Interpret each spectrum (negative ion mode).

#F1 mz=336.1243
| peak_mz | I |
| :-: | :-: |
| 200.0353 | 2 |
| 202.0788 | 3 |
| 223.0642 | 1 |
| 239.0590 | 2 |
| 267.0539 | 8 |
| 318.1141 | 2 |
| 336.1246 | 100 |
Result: Likely formula C20H19NO4 ([M-H]-, ion C20H18NO4-).
Peaks:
m/z 336.1246 precursor
m/z 318.1141 C20H16NO3- loss of H2O
m/z 267.0539 C15H9NO4-•
m/z 239.0590 C14H9NO3-•
m/z 223.0642 C14H9NO2-•
m/z 200.0353 C11H6NO3-

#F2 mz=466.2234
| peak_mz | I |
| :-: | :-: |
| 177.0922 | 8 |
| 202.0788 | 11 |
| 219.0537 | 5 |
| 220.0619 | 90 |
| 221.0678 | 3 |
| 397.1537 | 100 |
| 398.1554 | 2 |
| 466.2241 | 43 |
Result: Best ion formula, uncertain: C27H32NO6-.
Peaks:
m/z 466.2241 precursor
m/z 397.1537 C22H23NO6-•
m/z 220.0619 C11H10NO4-
m/z 177.0922 C11H13O2-

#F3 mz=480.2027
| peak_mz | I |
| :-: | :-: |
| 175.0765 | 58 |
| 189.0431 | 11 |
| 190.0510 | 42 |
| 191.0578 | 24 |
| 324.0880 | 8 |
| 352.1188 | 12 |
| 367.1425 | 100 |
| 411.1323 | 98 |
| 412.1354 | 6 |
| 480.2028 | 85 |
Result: Likely formula C27H31NO7 ([M-H]-, ion C27H30NO7-).
Peaks:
m/z 480.2028 precursor
m/z 411.1323 C22H21NO7-•
m/z 367.1425 C21H21NO5-•
m/z 352.1188 C20H18NO5-
m/z 324.0880 C18H14NO5-
m/z 191.0578 C10H9NO3-•
m/z 190.0510 C10H8NO3-
m/z 189.0431 C10H7NO3-•
m/z 175.0765 C11H11O2-

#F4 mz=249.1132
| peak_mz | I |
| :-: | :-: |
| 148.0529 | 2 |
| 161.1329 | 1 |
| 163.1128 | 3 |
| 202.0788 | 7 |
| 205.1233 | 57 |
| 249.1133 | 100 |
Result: Likely formula C14H18O4 ([M-H]-, ion C14H17O4-).
Chance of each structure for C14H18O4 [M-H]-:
0.07 2-[(E)-hept-1-enyl]-4,6-dihydroxybenzoic acid, CCCCCC=Cc1cc(O)cc(O)c1C(=O)O
0.03 Penicisimpin B, CCCCCC1Cc2cc(O)cc(O)c2C(=O)O1
0.90 none of these
Peaks:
m/z 249.1133 precursor
m/z 205.1233 C13H17O2- loss of CO2
m/z 163.1128 C11H15O- loss of C3H2O3

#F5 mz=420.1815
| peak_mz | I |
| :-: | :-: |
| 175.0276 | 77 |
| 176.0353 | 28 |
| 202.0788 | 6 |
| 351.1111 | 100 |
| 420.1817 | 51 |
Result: Likely formula C25H27NO5 ([M-H]-, ion C25H26NO5-).
Peaks:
m/z 420.1817 precursor
m/z 351.1111 C20H17NO5-•
m/z 176.0353 C9H6NO3-
m/z 175.0276 C9H5NO3-•

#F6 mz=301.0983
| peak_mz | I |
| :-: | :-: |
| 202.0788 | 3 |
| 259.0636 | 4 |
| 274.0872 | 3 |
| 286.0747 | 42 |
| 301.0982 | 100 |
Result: Likely formula C19H14N2O2 ([M-H]-, ion C19H13N2O2-).
Chance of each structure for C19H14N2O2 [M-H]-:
0.05 COc1ccc(C=C(C#N)C(C#N)=Cc2ccc(O)cc2)cc1
0.04 2-(4-methoxyphenyl)-4-phenyl-2H-furan-5,5-dicarbonitrile, COc1ccc(C2C=C(c3ccccc3)C(C#N)(C#N)O2)cc1
0.03 Xanthocillin-X monomethylether, [C-]#[N+]C(=Cc1ccc(O)cc1)C(=Cc1ccc(OC)cc1)[N+]#[C-]
0.88 none of these
Peaks:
m/z 301.0982 precursor
m/z 286.0747 C18H10N2O2-•
m/z 274.0872 C18H12NO2- loss of HCN

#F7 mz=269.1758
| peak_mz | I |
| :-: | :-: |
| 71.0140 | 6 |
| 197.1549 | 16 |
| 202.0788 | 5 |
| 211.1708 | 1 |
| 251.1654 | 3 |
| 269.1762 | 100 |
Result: Composition C15H25O4-; not identified further.
Peaks:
m/z 269.1762 precursor
m/z 251.1654 C15H23O3- loss of H2O
m/z 211.1708 C13H23O2- loss of C2H2O2
m/z 197.1549 C12H21O2- loss of C3H4O2
m/z 71.0140 C3H3O2-

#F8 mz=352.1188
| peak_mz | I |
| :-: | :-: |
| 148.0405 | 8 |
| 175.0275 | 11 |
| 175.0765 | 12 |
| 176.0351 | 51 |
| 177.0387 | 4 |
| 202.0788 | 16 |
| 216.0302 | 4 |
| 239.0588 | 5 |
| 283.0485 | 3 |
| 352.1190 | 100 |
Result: Composition C20H18NO5-; not identified further.
Peaks:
m/z 352.1190 precursor
m/z 239.0588 C14H9NO3-•
m/z 216.0302 C11H6NO4-
m/z 176.0351 C9H6NO3-
m/z 175.0765 C11H11O2-
m/z 175.0275 C9H5NO3-•
m/z 148.0405 C8H6NO2-
